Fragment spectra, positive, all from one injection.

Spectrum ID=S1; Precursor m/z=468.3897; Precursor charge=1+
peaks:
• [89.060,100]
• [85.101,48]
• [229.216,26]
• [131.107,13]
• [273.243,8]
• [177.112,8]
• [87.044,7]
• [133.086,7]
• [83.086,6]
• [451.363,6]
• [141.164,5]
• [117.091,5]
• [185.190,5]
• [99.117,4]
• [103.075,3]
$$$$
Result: C24H54NO7+; most likely C24H50O7 as [M+NH4]+. No structure assigned. Class: Organooxygen compounds. RT 10.8 min.
Peak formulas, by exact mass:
83.086: C6H11+
85.101: C6H13+
87.044: C4H7O2+
99.117: C7H15+
117.091: C6H13O2+
131.107: C7H15O2+
141.164: C10H21+
185.190: C12H25O+
229.216: C14H29O2+
451.363: C24H51O7+ (NH3 lost)

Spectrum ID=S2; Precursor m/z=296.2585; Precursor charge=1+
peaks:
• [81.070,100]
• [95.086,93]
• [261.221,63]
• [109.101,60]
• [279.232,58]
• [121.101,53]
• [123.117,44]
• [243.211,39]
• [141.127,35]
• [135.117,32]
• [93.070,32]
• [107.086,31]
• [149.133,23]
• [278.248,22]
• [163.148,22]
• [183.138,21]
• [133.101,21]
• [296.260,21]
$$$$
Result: Composition C18H34NO2+; not identified further. RT 10.3 min.
Peak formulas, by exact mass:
81.070: C6H9+
93.070: C7H9+
95.086: C7H11+
107.086: C8H11+
109.101: C8H13+
121.101: C9H13+
123.117: C9H15+
133.101: C10H13+
135.117: C10H15+
141.127: C9H17O+
149.133: C11H17+
163.148: C12H19+
183.138: C11H19O2+
243.211: C18H27+ (2 H2O + NH3 lost)
261.221: C18H29O+ (H2O + NH3 lost)
278.248: C18H32NO+ (H2O lost)
279.232: C18H31O2+ (NH3 lost)
296.260: C18H34NO2+ precursor

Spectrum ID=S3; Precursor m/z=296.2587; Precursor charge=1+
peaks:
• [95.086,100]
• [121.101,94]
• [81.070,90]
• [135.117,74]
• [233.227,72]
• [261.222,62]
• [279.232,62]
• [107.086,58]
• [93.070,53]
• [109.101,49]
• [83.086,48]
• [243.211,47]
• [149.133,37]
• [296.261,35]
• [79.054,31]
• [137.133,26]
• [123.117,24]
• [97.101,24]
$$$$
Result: Composition C18H34NO2+; not identified further. RT 10.4 min.
Peak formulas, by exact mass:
79.054: C6H7+
81.070: C6H9+
83.086: C6H11+
93.070: C7H9+
95.086: C7H11+
97.101: C7H13+
107.086: C8H11+
109.101: C8H13+
121.101: C9H13+
123.117: C9H15+
135.117: C10H15+
137.133: C10H17+
149.133: C11H17+
233.227: C17H29+ (CH5NO2 lost)
243.211: C18H27+ (2 H2O + NH3 lost)
261.222: C18H29O+ (H2O + NH3 lost)
279.232: C18H31O2+ (NH3 lost)
296.261: C18H34NO2+ precursor

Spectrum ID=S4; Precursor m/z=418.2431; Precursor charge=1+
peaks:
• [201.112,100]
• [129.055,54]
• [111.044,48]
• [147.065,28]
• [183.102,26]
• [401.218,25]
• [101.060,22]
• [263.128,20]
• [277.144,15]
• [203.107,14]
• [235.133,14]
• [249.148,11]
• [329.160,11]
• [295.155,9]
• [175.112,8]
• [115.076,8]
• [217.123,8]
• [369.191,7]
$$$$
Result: Composition C20H36NO8+; not identified further. RT 10.1 min.
Peak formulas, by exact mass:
101.060: C5H9O2+
111.044: C6H7O2+
115.076: C6H11O2+
129.055: C6H9O3+
147.065: C6H11O4+
175.112: C12H15O+
183.102: C10H15O3+
201.112: C10H17O4+
203.107: C13H15O2+
217.123: C14H17O2+
329.160: C16H25O7+ (C4H11NO lost)
369.191: C19H29O7+ (CH7NO lost)
401.218: C20H33O8+ (NH3 lost)

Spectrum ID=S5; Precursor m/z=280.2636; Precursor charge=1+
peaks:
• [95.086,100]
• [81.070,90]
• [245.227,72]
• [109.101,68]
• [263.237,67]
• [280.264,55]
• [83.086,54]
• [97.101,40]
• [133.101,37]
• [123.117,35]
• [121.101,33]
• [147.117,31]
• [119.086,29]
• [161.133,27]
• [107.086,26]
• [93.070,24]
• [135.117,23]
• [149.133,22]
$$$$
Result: Composition C18H34NO+; not identified further. Class: Fatty Acyls. RT 10.1 min.
Peak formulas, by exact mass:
81.070: C6H9+
83.086: C6H11+
93.070: C7H9+
95.086: C7H11+
97.101: C7H13+
107.086: C8H11+
109.101: C8H13+
119.086: C9H11+
121.101: C9H13+
123.117: C9H15+
133.101: C10H13+
135.117: C10H15+
147.117: C11H15+
149.133: C11H17+
245.227: C18H29+ (H2O + NH3 lost)
263.237: C18H31O+ (NH3 lost)
280.264: C18H34NO+ precursor

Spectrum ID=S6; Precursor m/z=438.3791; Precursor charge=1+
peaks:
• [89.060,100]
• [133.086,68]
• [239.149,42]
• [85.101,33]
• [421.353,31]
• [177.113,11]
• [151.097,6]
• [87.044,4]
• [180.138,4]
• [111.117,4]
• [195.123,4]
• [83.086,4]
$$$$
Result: C23H52NO6+; most likely C23H48O6 as [M+NH4]+. No structure assigned. Class: Organooxygen compounds. RT 11.0 min.
Peak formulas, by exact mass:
85.101: C6H13+
87.044: C4H7O2+
151.097: C6H15O4+
239.149: C10H23O6+
421.353: C23H49O6+ (NH3 lost)
Ranked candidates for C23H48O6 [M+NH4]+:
2-[2-[2-[2-(2-tridecoxyethoxy)ethoxy]ethoxy]ethoxy]ethanol, CCCCCCCCCCCCCOCCOCCOCCOCCOCCO 30%
not listed 70%

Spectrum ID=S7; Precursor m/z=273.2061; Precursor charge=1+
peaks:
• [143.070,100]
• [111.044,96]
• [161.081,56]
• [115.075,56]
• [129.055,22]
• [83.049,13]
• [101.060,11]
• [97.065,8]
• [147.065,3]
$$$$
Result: C15H29O4+; most likely C15H28O4 as [M+H]+. No structure assigned. Class: Fatty Acyls. RT 10.8 min.
Peak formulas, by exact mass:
83.049: C5H7O+
97.065: C6H9O+
101.060: C5H9O2+
111.044: C6H7O2+
115.075: C6H11O2+
129.055: C6H9O3+
143.070: C7H11O3+
161.081: C7H13O4+

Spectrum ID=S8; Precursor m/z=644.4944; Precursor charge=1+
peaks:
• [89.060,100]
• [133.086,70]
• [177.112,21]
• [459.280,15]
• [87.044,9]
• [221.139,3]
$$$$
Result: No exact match. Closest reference: Polidocanol, CCCCCCCCCCCCOCCOCCOCCOCCOCCOCCOCCOCCOCCO ([M+NH4]+ 600.4681), shifted by +44.0262 (+C2H4O). That gives C32H66O11 ([M+NH4]+). The formula is firmer than the structure. RT 10.9 min.
Peak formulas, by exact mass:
87.044: C4H7O2+
89.060: C4H9O2+
133.086: C6H13O3+
177.112: C8H17O4+
221.139: C10H21O5+
459.280: C20H43O11+

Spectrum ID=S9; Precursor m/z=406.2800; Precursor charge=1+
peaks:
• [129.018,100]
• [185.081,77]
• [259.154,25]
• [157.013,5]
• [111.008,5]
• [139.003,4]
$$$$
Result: C20H40NO7+; most likely C20H36O7 as [M+NH4]+. No structure assigned. Class: Carboxylic acids and derivatives. RT 10.6 min.
Peak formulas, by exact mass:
111.008: C5H3O3+
129.018: C5H5O4+
157.013: C6H5O5+
185.081: C9H13O4+
259.154: C13H23O5+
Ranked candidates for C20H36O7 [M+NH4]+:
CCCCCCOC(=O)C(O)(CC(=O)OCCCC)CC(=O)OCCCC 28%
CCCCCCOC(=O)CC(O)(CC(=O)OCCCC)C(=O)OCCCC (in silico) 15%
tributyl 2-ethoxypropane-1,2,3-tricarboxylate, CCCCOC(=O)CC(CC(=O)OCCCC)(OCC)C(=O)OCCCC 4%
not listed 53%

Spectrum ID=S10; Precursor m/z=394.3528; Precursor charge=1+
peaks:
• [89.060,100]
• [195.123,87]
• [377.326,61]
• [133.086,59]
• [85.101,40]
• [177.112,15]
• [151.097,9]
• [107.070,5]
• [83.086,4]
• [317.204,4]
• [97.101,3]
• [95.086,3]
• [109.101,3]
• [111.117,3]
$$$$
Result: C21H48NO5+; most likely C21H44O5 as [M+NH4]+. No structure assigned. Class: Organooxygen compounds. RT 11.0 min.
Peak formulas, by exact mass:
83.086: C6H11+
85.101: C6H13+
107.070: C4H11O3+
151.097: C6H15O4+
195.123: C8H19O5+
377.326: C21H45O5+ (NH3 lost)
Ranked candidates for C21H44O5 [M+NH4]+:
2-[2-[2-(2-tridecoxyethoxy)ethoxy]ethoxy]ethanol, CCCCCCCCCCCCCOCCOCCOCCOCCO 13%
2-[2-[2-(2-tridecan-7-yloxyethoxy)ethoxy]ethoxy]ethanol, CCCCCCC(CCCCCC)OCCOCCOCCOCCO 6%
CCCCCCCCCCCC(C)OCCOCCOCCOCCO (in silico) 4%
not listed 77%

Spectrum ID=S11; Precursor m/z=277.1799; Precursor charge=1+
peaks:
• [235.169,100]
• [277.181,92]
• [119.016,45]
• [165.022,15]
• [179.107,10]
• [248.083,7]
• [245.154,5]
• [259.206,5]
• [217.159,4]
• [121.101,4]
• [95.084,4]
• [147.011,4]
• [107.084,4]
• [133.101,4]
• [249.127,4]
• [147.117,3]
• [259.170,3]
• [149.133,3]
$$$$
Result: Composition C17H25O3+; not identified further. Class: Prenol lipids. RT 10.5 min.
Peak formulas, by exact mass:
121.101: C9H13+
179.107: C11H15O2+ (C6H10O lost)
217.159: C15H21O+ (C2H4O2 lost)
235.169: C15H23O2+ (C2H2O lost)
245.154: C16H21O2+ (CH4O lost)
277.181: C17H25O3+ precursor
Ranked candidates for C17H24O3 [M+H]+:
C=C(C)C1CCC(C)(OC(C)=O)C2CC(=O)C(C)=C2C1 10%
C=C1C(=O)CC2C3C1C2(COC(C)=O)CCCC3(C)C 5%
C=C(C)C1CCC2(C)CC(=O)C(OC(C)=O)C(C)=C2C1 3%
not listed 82%

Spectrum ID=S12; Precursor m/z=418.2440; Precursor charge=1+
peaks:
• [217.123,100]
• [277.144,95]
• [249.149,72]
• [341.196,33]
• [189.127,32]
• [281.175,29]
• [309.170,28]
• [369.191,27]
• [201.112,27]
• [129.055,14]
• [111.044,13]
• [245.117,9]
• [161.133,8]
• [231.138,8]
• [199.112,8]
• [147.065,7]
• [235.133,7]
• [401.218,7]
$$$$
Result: C20H36NO8+; most likely C20H32O8 as [M+NH4]+. No structure assigned. RT 10.0 min.
Peak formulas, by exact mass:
111.044: C6H7O2+
129.055: C6H9O3+
147.065: C6H11O4+
161.133: C12H17+
189.127: C13H17O+
199.112: C14H15O+
201.112: C10H17O4+
217.123: C14H17O2+
281.175: C16H25O4+
309.170: C17H25O5+
341.196: C18H29O6+ (C2H7NO2 lost)
369.191: C19H29O7+ (CH7NO lost)
401.218: C20H33O8+ (NH3 lost)

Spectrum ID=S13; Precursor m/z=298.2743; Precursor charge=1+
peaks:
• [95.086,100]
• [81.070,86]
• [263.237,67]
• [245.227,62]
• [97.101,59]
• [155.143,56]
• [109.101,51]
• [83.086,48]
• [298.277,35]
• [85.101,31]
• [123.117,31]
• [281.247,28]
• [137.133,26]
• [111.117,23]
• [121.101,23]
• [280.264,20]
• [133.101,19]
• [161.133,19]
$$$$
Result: Composition C18H36NO2+; not identified further. Class: Fatty Acyls. RT 10.6 min.
Peak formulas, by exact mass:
81.070: C6H9+
83.086: C6H11+
85.101: C6H13+
95.086: C7H11+
97.101: C7H13+
109.101: C8H13+
111.117: C8H15+
121.101: C9H13+
123.117: C9H15+
133.101: C10H13+
137.133: C10H17+
155.143: C10H19O+
161.133: C12H17+
245.227: C18H29+ (2 H2O + NH3 lost)
263.237: C18H31O+ (H2O + NH3 lost)
280.264: C18H34NO+ (H2O lost)
281.247: C18H33O2+ (NH3 lost)
298.277: C18H36NO2+ precursor

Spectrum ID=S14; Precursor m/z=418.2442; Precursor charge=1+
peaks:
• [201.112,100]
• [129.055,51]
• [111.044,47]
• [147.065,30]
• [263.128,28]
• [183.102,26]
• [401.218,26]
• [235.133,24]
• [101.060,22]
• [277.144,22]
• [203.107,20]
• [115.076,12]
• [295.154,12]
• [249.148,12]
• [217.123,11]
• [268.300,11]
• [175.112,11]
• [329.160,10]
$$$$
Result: Composition C20H36NO8+; not identified further. RT 10.1 min.
Peak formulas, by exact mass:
101.060: C5H9O2+
111.044: C6H7O2+
115.076: C6H11O2+
129.055: C6H9O3+
147.065: C6H11O4+
175.112: C12H15O+
183.102: C10H15O3+
201.112: C10H17O4+
203.107: C13H15O2+
217.123: C14H17O2+
329.160: C16H25O7+ (C4H11NO lost)
401.218: C20H33O8+ (NH3 lost)

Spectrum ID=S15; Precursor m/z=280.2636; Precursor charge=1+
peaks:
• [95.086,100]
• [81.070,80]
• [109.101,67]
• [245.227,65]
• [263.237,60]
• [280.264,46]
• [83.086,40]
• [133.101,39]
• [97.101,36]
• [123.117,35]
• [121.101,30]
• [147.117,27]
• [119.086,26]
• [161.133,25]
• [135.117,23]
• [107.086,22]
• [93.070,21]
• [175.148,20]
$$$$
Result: Composition C18H34NO+; not identified further. Class: Fatty Acyls. RT 10.8 min.
Peak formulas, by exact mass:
81.070: C6H9+
83.086: C6H11+
93.070: C7H9+
95.086: C7H11+
97.101: C7H13+
107.086: C8H11+
109.101: C8H13+
119.086: C9H11+
121.101: C9H13+
123.117: C9H15+
133.101: C10H13+
135.117: C10H15+
147.117: C11H15+
245.227: C18H29+ (H2O + NH3 lost)
263.237: C18H31O+ (NH3 lost)
280.264: C18H34NO+ precursor

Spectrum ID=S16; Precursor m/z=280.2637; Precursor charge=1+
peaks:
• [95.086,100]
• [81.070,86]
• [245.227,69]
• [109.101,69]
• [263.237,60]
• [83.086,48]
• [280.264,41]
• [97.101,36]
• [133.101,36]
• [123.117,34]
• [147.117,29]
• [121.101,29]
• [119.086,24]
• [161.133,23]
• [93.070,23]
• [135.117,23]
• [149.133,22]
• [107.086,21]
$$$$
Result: Composition C18H34NO+; not identified further. Class: Fatty Acyls. RT 10.6 min.
Peak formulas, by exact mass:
81.070: C6H9+
83.086: C6H11+
93.070: C7H9+
95.086: C7H11+
97.101: C7H13+
107.086: C8H11+
109.101: C8H13+
119.086: C9H11+
121.101: C9H13+
123.117: C9H15+
133.101: C10H13+
135.117: C10H15+
147.117: C11H15+
149.133: C11H17+
245.227: C18H29+ (H2O + NH3 lost)
263.237: C18H31O+ (NH3 lost)
280.264: C18H34NO+ precursor

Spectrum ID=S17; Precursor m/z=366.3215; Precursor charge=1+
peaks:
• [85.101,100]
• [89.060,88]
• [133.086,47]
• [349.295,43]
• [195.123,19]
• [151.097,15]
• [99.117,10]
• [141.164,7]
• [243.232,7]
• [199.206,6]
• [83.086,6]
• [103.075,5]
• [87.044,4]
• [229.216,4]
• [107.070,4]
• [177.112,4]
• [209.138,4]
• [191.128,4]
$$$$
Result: C19H44NO5+; most likely C19H40O5 as [M+NH4]+. No structure assigned. Class: Organooxygen compounds. RT 10.7 min.
Peak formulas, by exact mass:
83.086: C6H11+
85.101: C6H13+
87.044: C4H7O2+
99.117: C7H15+
103.075: C5H11O2+
141.164: C10H21+
151.097: C6H15O4+
195.123: C8H19O5+
199.206: C13H27O+
349.295: C19H41O5+ (NH3 lost)

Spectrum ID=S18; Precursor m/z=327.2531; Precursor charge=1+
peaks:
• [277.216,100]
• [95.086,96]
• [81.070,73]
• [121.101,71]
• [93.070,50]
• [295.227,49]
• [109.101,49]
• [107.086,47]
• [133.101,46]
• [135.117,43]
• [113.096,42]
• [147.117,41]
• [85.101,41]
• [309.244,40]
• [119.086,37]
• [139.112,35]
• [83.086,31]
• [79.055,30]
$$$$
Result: Composition C19H35O4+; not identified further. RT 10.0 min.
Peak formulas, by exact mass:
79.055: C6H7+
81.070: C6H9+
83.086: C6H11+
85.101: C6H13+
93.070: C7H9+
95.086: C7H11+
107.086: C8H11+
109.101: C8H13+
113.096: C7H13O+
119.086: C9H11+
121.101: C9H13+
133.101: C10H13+
135.117: C10H15+
139.112: C9H15O+
147.117: C11H15+
277.216: C18H29O2+ (CH6O2 lost)
295.227: C18H31O3+ (CH4O lost)
309.244: C19H33O3+ (H2O lost)

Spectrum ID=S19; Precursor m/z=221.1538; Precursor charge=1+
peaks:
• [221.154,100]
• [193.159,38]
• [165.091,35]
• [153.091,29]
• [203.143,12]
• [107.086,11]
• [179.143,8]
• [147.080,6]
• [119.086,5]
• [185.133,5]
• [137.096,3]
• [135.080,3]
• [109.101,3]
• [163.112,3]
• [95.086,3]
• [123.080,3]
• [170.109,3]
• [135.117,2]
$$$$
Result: Composition C14H21O2+; not identified further. RT 10.6 min.
Peak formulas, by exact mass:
95.086: C7H11+
107.086: C8H11+
109.101: C8H13+
119.086: C9H11+
123.080: C8H11O+ (C6H10O lost)
135.080: C9H11O+ (C5H10O lost)
135.117: C10H15+ (C4H6O2 lost)
137.096: C9H13O+ (C5H8O lost)
147.080: C10H11O+ (C4H10O lost)
153.091: C9H13O2+ (C5H8 lost)
163.112: C11H15O+ (C3H6O lost)
165.091: C10H13O2+ (C4H8 lost)
179.143: C12H19O+ (C2H2O lost)
185.133: C14H17+ (2 H2O lost)
193.159: C13H21O+ (CO lost)
203.143: C14H19O+ (H2O lost)
221.154: C14H21O2+ precursor

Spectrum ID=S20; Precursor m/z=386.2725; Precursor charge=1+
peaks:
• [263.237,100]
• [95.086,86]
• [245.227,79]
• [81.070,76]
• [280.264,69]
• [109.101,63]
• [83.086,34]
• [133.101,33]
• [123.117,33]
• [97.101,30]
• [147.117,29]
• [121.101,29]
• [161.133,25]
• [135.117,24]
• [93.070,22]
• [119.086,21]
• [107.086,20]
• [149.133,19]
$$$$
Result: Ion C21H40NO3S+; neutral C21H39NO3S, RDBE 3; structure open. RT 10.9 min.
Peak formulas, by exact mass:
81.070: C6H9+
83.086: C6H11+
93.070: C7H9+
95.086: C7H11+
97.101: C7H13+
107.086: C8H11+
109.101: C8H13+
119.086: C9H11+
121.101: C9H13+
123.117: C9H15+
133.101: C10H13+
135.117: C10H15+
147.117: C11H15+
149.133: C11H17+
161.133: C12H17+
245.227: C18H29+
263.237: C18H31O+
280.264: C18H34NO+

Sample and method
Source given for the study: environmental samples
Instrument: Q Exactive
Study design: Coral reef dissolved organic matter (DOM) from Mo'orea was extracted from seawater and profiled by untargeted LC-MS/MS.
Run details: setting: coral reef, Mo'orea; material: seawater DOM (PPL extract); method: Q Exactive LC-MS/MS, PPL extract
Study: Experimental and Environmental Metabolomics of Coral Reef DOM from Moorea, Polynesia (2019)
